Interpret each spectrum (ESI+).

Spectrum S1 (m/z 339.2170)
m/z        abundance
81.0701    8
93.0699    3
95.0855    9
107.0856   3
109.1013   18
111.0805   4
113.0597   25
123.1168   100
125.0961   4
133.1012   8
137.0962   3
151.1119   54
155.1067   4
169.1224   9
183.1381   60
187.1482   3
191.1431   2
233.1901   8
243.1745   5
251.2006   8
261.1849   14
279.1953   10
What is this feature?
The ion is C19H31O5+. tR 8.8 min.
Assigned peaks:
- 279.1953 = C17H27O3+
- 261.1849 = C17H25O2+
- 251.2006 = C16H27O2+
- 243.1745 = C17H23O+
- 233.1901 = C16H25O+
- 183.1381 = C11H19O2+
- 169.1224 = C10H17O2+
- 133.1012 = C10H13+
- 113.0597 = C6H9O2+
- 109.1013 = C8H13+
- 95.0855 = C7H11+
- 81.0701 = C6H9+

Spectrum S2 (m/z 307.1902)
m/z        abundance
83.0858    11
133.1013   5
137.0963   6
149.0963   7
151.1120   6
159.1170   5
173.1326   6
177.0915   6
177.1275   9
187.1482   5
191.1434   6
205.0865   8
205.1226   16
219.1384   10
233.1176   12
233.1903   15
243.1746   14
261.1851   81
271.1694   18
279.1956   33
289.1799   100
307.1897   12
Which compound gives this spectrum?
Level 3: related to the [M+H]+ ion of a known compound, CC(C(=O)O)=C1CCC2(C)CCC(=O)C(C)C2C1=O, with +C3H6 (+42.0470 Da). Ion C18H27O4+, neutral C18H26O4. The scaffold is a hypothesis. tR 9.2 min.
Assigned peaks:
- 307.1897 = C18H27O4+ precursor
- 289.1799 = C18H25O3+
- 279.1956 = C17H27O3+
- 271.1694 = C18H23O2+
- 261.1851 = C17H25O2+
- 243.1746 = C17H23O+
- 233.1903 = C16H25O+
- 219.1384 = C14H19O2+
- 205.1226 = C13H17O2+
- 191.1434 = C13H19O+
- 187.1482 = C14H19+
- 177.1275 = C12H17O+
- 177.0915 = C11H13O2+
- 173.1326 = C13H17+
- 159.1170 = C12H15+
- 149.0963 = C10H13O+
- 137.0963 = C9H13O+
- 133.1013 = C10H13+

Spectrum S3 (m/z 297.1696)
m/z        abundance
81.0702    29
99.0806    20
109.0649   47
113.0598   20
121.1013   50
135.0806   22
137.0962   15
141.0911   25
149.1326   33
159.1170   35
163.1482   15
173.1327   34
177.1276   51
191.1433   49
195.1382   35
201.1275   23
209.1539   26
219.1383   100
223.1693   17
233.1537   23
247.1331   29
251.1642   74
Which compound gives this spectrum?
The ion is C16H25O5+. tR 9.1 min.
Assigned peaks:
- 251.1642 = C15H23O3+
- 247.1331 = C15H19O3+
- 233.1537 = C15H21O2+
- 223.1693 = C14H23O2+
- 219.1383 = C14H19O2+
- 209.1539 = C13H21O2+
- 201.1275 = C14H17O+
- 195.1382 = C12H19O2+
- 191.1433 = C13H19O+
- 177.1276 = C12H17O+
- 173.1327 = C13H17+
- 163.1482 = C12H19+
- 159.1170 = C12H15+
- 149.1326 = C11H17+
- 141.0911 = C8H13O2+
- 137.0962 = C9H13O+
- 135.0806 = C9H11O+
- 113.0598 = C6H9O2+
- 109.0649 = C7H9O+
- 99.0806 = C6H11O+
- 81.0702 = C6H9+

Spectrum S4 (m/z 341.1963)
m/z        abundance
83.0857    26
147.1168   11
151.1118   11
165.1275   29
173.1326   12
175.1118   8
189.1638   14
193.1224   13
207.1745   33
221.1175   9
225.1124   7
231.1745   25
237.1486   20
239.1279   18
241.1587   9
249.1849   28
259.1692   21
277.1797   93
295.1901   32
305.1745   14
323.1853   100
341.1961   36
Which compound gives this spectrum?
The ion is C18H29O6+. tR 8.7 min.
Assigned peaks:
- 341.1961 = C18H29O6+ precursor
- 323.1853 = C18H27O5+
- 305.1745 = C18H25O4+
- 295.1901 = C17H27O4+
- 277.1797 = C17H25O3+
- 259.1692 = C17H23O2+
- 249.1849 = C16H25O2+
- 241.1587 = C17H21O+
- 239.1279 = C13H19O4+
- 237.1486 = C14H21O3+
- 231.1745 = C16H23O+
- 225.1124 = C12H17O4+
- 221.1175 = C13H17O3+
- 207.1745 = C14H23O+
- 193.1224 = C12H17O2+
- 189.1638 = C14H21+
- 175.1118 = C12H15O+
- 173.1326 = C13H17+
- 165.1275 = C11H17O+
- 147.1168 = C11H15+
- 83.0857 = C6H11+

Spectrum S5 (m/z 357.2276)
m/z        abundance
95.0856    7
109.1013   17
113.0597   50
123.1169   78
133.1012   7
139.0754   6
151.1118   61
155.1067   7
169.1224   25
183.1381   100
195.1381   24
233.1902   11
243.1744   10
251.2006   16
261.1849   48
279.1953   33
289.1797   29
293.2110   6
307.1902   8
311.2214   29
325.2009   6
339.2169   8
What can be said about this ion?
Likely formula C19H32O6 ([M+H]+, ion C19H33O6+). tR 8.8 min.
Assigned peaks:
- 339.2169 = C19H31O5+
- 325.2009 = C18H29O5+
- 311.2214 = C18H31O4+
- 307.1902 = C18H27O4+
- 293.2110 = C18H29O3+
- 289.1797 = C18H25O3+
- 279.1953 = C17H27O3+
- 261.1849 = C17H25O2+
- 251.2006 = C16H27O2+
- 243.1744 = C17H23O+
- 233.1902 = C16H25O+
- 195.1381 = C12H19O2+
- 183.1381 = C11H19O2+
- 169.1224 = C10H17O2+
- 155.1067 = C9H15O2+
- 139.0754 = C8H11O2+
- 133.1012 = C10H13+
- 113.0597 = C6H9O2+
- 109.1013 = C8H13+
- 95.0856 = C7H11+

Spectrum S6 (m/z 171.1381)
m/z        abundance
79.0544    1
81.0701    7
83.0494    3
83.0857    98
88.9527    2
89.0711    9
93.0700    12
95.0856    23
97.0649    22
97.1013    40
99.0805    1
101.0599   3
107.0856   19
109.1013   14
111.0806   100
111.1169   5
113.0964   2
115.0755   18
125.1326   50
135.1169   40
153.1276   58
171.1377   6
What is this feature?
Likely formula C10H18O2 ([M+H]+, ion C10H19O2+). tR 9.1 min.
Assigned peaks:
- 171.1377 = C10H19O2+ precursor
- 153.1276 = C10H17O+
- 125.1326 = C9H17+
- 115.0755 = C6H11O2+
- 111.1169 = C8H15+
- 111.0806 = C7H11O+
- 109.1013 = C8H13+
- 107.0856 = C8H11+
- 97.1013 = C7H13+
- 97.0649 = C6H9O+
- 95.0856 = C7H11+
- 93.0700 = C7H9+
- 83.0857 = C6H11+
- 81.0701 = C6H9+

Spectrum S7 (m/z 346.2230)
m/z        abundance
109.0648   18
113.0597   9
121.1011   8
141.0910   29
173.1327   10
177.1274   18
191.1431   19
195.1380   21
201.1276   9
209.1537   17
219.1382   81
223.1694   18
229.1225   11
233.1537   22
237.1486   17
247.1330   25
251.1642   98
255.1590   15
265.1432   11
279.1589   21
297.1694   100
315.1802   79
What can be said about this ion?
The ion is C17H32NO6+. tR 9.0 min.
Assigned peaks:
- 315.1802 = C16H27O6+
- 297.1694 = C16H25O5+
- 279.1589 = C16H23O4+
- 265.1432 = C15H21O4+
- 255.1590 = C14H23O4+
- 251.1642 = C15H23O3+
- 247.1330 = C15H19O3+
- 237.1486 = C14H21O3+
- 233.1537 = C15H21O2+
- 229.1225 = C15H17O2+
- 223.1694 = C14H23O2+
- 219.1382 = C14H19O2+
- 209.1537 = C13H21O2+
- 201.1276 = C14H17O+
- 195.1380 = C12H19O2+
- 177.1274 = C12H17O+
- 173.1327 = C13H17+
- 141.0910 = C8H13O2+
- 113.0597 = C6H9O2+
- 109.0648 = C7H9O+

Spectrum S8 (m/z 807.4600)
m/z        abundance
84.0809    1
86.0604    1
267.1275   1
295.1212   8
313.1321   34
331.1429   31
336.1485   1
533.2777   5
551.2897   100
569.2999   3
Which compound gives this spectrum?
No annotation. tR 8.6 min.

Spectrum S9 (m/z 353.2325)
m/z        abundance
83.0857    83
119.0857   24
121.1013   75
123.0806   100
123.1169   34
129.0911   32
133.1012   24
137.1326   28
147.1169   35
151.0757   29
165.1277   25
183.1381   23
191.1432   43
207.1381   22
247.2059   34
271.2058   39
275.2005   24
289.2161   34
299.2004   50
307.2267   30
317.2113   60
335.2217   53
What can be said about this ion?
The ion is C20H33O5+. tR 8.6 min.
Assigned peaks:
- 335.2217 = C20H31O4+
- 317.2113 = C20H29O3+
- 307.2267 = C19H31O3+
- 299.2004 = C20H27O2+
- 289.2161 = C19H29O2+
- 275.2005 = C18H27O2+
- 271.2058 = C19H27O+
- 247.2059 = C17H27O+
- 207.1381 = C13H19O2+
- 191.1432 = C13H19O+
- 183.1381 = C11H19O2+
- 165.1277 = C11H17O+
- 151.0757 = C9H11O2+
- 147.1169 = C11H15+
- 137.1326 = C10H17+
- 133.1012 = C10H13+
- 129.0911 = C7H13O2+
- 123.0806 = C8H11O+
- 119.0857 = C9H11+
- 83.0857 = C6H11+

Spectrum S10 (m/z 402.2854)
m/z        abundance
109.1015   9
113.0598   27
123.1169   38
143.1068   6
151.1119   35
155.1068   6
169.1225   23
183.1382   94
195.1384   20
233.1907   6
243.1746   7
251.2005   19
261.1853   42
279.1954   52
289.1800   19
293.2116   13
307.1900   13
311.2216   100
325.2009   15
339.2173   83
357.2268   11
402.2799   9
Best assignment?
Likely formula C21H36O6 ([M+NH4]+, ion C21H40NO6+). tR 8.8 min.
Assigned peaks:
- 357.2268 = C19H33O6+
- 339.2173 = C19H31O5+
- 325.2009 = C18H29O5+
- 311.2216 = C18H31O4+
- 307.1900 = C18H27O4+
- 293.2116 = C18H29O3+
- 289.1800 = C18H25O3+
- 251.2005 = C16H27O2+
- 195.1384 = C12H19O2+
- 183.1382 = C11H19O2+
- 169.1225 = C10H17O2+
- 155.1068 = C9H15O2+
- 143.1068 = C8H15O2+
- 113.0598 = C6H9O2+
- 109.1015 = C8H13+

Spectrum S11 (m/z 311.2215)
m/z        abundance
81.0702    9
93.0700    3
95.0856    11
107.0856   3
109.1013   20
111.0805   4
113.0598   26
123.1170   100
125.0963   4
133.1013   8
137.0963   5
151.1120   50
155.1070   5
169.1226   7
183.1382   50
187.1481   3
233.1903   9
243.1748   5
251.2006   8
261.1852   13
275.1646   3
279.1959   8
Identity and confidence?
Best ion formula, uncertain: C18H31O4+. May be an in-source fragment of S5. tR 8.8 min.
Assigned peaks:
- 279.1959 = C17H27O3+
- 261.1852 = C17H25O2+
- 251.2006 = C16H27O2+
- 243.1748 = C17H23O+
- 233.1903 = C16H25O+
- 183.1382 = C11H19O2+
- 169.1226 = C10H17O2+
- 155.1070 = C9H15O2+
- 137.0963 = C9H13O+
- 133.1013 = C10H13+
- 113.0598 = C6H9O2+
- 109.1013 = C8H13+
- 95.0856 = C7H11+
- 81.0702 = C6H9+

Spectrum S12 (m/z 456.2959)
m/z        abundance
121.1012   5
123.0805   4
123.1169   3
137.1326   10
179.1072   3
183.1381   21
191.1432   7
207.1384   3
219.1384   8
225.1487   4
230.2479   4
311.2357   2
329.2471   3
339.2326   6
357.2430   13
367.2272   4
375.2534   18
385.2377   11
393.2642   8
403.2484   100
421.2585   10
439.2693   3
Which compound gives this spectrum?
Likely formula C24H38O7 ([M+NH4]+, ion C24H42NO7+). tR 8.7 min.
Assigned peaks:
- 421.2585 = C24H37O6+
- 403.2484 = C24H35O5+
- 393.2642 = C23H37O5+
- 385.2377 = C24H33O4+
- 375.2534 = C23H35O4+
- 367.2272 = C24H31O3+
- 357.2430 = C23H33O3+
- 339.2326 = C23H31O2+
- 225.1487 = C13H21O3+
- 219.1384 = C14H19O2+
- 191.1432 = C13H19O+
- 183.1381 = C11H19O2+
- 137.1326 = C10H17+
- 123.0805 = C8H11O+

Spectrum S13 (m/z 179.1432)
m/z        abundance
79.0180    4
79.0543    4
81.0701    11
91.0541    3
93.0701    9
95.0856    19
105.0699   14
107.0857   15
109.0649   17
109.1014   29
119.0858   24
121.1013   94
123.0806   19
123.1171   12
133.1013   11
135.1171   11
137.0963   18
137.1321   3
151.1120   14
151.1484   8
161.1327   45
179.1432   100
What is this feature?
The ion is C12H19O+. tR 9.0 min.
Assigned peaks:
- 179.1432 = C12H19O+ precursor
- 161.1327 = C12H17+
- 151.1484 = C11H19+
- 137.0963 = C9H13O+
- 133.1013 = C10H13+
- 123.0806 = C8H11O+
- 119.0858 = C9H11+
- 109.1014 = C8H13+
- 109.0649 = C7H9O+
- 107.0857 = C8H11+
- 105.0699 = C8H9+
- 95.0856 = C7H11+
- 93.0701 = C7H9+
- 81.0701 = C6H9+
- 79.0180 = C5H3O+

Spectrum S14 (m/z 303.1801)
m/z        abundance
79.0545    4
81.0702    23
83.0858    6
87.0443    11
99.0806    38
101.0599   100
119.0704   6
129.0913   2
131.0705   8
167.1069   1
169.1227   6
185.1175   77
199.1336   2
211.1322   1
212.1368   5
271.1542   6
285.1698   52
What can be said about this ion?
Likely formula C15H26O6 ([M+H]+, ion C15H27O6+). Class: Carboxylic acids and derivatives. tR 8.9 min.
Assigned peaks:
- 285.1698 = C15H25O5+
- 271.1542 = C14H23O5+
- 185.1175 = C10H17O3+
- 169.1227 = C10H17O2+
- 131.0705 = C6H11O3+
- 119.0704 = C5H11O3+
- 101.0599 = C5H9O2+
- 99.0806 = C6H11O+
- 87.0443 = C4H7O2+
- 83.0858 = C6H11+
- 81.0702 = C6H9+
Candidates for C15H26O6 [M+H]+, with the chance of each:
- Trimethylolpropane triglycidyl ether, CCC(COCC1CO1)(COCC1CO1)COCC1CO1: 30%
- other: 70%

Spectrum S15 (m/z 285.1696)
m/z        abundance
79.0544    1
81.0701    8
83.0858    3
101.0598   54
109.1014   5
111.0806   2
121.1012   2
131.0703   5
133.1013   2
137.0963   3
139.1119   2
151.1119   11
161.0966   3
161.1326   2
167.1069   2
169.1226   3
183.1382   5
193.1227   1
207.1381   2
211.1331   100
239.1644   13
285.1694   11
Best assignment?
The ion is C15H25O5+. Co-elutes with S14, which gives this ion as a fragment: possibly formed in the source. tR 8.9 min.
Assigned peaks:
- 285.1694 = C15H25O5+ precursor
- 239.1644 = C14H23O3+
- 211.1331 = C12H19O3+
- 183.1382 = C11H19O2+
- 131.0703 = C6H11O3+
- 109.1014 = C8H13+
- 101.0598 = C5H9O2+
- 81.0701 = C6H9+

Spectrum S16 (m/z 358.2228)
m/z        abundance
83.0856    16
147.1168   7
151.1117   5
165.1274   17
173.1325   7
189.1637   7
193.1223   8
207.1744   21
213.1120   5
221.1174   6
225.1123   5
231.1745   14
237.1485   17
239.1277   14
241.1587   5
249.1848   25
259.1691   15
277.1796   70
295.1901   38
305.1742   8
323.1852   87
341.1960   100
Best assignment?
Likely formula C18H28O6 ([M+NH4]+, ion C18H32NO6+). tR 8.7 min.
Assigned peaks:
- 341.1960 = C18H29O6+
- 323.1852 = C18H27O5+
- 305.1742 = C18H25O4+
- 295.1901 = C17H27O4+
- 277.1796 = C17H25O3+
- 259.1691 = C17H23O2+
- 249.1848 = C16H25O2+
- 241.1587 = C17H21O+
- 239.1277 = C13H19O4+
- 237.1485 = C14H21O3+
- 231.1745 = C16H23O+
- 225.1123 = C12H17O4+
- 213.1120 = C11H17O4+
- 207.1744 = C14H23O+
- 193.1223 = C12H17O2+
- 189.1637 = C14H21+
- 173.1325 = C13H17+
- 165.1274 = C11H17O+
- 147.1168 = C11H15+
- 83.0856 = C6H11+

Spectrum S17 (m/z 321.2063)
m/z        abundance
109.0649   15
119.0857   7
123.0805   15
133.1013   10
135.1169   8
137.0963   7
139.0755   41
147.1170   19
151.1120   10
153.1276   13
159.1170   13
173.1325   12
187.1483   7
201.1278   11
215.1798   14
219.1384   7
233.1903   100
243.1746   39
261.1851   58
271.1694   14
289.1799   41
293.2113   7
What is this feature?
The ion is C19H29O4+. tR 9.4 min.
Assigned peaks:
- 293.2113 = C18H29O3+
- 289.1799 = C18H25O3+
- 271.1694 = C18H23O2+
- 261.1851 = C17H25O2+
- 243.1746 = C17H23O+
- 233.1903 = C16H25O+
- 219.1384 = C14H19O2+
- 215.1798 = C16H23+
- 201.1278 = C14H17O+
- 187.1483 = C14H19+
- 173.1325 = C13H17+
- 159.1170 = C12H15+
- 153.1276 = C10H17O+
- 147.1170 = C11H15+
- 139.0755 = C8H11O2+
- 137.0963 = C9H13O+
- 133.1013 = C10H13+
- 123.0805 = C8H11O+
- 119.0857 = C9H11+
- 109.0649 = C7H9O+

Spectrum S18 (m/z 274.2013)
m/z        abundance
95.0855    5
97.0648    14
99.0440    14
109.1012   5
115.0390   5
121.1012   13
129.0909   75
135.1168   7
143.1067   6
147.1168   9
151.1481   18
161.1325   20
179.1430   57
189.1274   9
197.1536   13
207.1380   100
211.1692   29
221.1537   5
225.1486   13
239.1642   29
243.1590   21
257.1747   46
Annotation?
Best ion formula, uncertain: C14H28NO4+. tR 8.9 min.
Assigned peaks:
- 257.1747 = C14H25O4+
- 243.1590 = C13H23O4+
- 239.1642 = C14H23O3+
- 225.1486 = C13H21O3+
- 221.1537 = C14H21O2+
- 211.1692 = C13H23O2+
- 207.1380 = C13H19O2+
- 197.1536 = C12H21O2+
- 189.1274 = C13H17O+
- 179.1430 = C12H19O+
- 161.1325 = C12H17+
- 151.1481 = C11H19+
- 147.1168 = C11H15+
- 143.1067 = C8H15O2+
- 129.0909 = C7H13O2+
- 115.0390 = C5H7O3+
- 109.1012 = C8H13+
- 99.0440 = C5H7O2+
- 97.0648 = C6H9O+
- 95.0855 = C7H11+

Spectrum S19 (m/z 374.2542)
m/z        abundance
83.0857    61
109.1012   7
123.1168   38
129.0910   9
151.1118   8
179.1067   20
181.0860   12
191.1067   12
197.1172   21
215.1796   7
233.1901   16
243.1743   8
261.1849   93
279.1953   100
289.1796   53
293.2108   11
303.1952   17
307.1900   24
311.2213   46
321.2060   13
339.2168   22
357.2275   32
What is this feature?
Likely formula C19H32O6 ([M+NH4]+, ion C19H36NO6+). tR 9.0 min.
Assigned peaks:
- 357.2275 = C19H33O6+
- 339.2168 = C19H31O5+
- 321.2060 = C19H29O4+
- 311.2213 = C18H31O4+
- 307.1900 = C18H27O4+
- 303.1952 = C19H27O3+
- 293.2108 = C18H29O3+
- 289.1796 = C18H25O3+
- 279.1953 = C17H27O3+
- 261.1849 = C17H25O2+
- 243.1743 = C17H23O+
- 233.1901 = C16H25O+
- 215.1796 = C16H23+
- 197.1172 = C11H17O3+
- 191.1067 = C12H15O2+
- 181.0860 = C10H13O3+
- 179.1067 = C11H15O2+
- 129.0910 = C7H13O2+
- 109.1012 = C8H13+
- 83.0857 = C6H11+

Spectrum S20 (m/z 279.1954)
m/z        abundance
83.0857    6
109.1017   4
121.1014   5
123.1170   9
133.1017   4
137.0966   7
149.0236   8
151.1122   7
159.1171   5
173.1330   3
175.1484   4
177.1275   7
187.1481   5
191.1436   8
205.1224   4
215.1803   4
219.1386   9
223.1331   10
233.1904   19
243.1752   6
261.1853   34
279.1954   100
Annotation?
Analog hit: Valerenic acid | CC(=CC1CCC(C)C2CCC(C)=C12)C(=O)O | [M+H]+ | delta +44.0262 | +C2H4O. That gives C17H26O3 ([M+H]+). Treat the relationship as a lead only. tR 9.1 min.
Assigned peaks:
- 279.1954 = C17H27O3+ precursor
- 261.1853 = C17H25O2+
- 243.1752 = C17H23O+
- 233.1904 = C16H25O+
- 223.1331 = C13H19O3+
- 219.1386 = C14H19O2+
- 205.1224 = C13H17O2+
- 191.1436 = C13H19O+
- 177.1275 = C12H17O+
- 159.1171 = C12H15+
- 137.0966 = C9H13O+
- 133.1017 = C10H13+
- 109.1017 = C8H13+
- 83.0857 = C6H11+

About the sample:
Source given for the study: environmental samples
Mass spectrometer: Q Exactive
Preparation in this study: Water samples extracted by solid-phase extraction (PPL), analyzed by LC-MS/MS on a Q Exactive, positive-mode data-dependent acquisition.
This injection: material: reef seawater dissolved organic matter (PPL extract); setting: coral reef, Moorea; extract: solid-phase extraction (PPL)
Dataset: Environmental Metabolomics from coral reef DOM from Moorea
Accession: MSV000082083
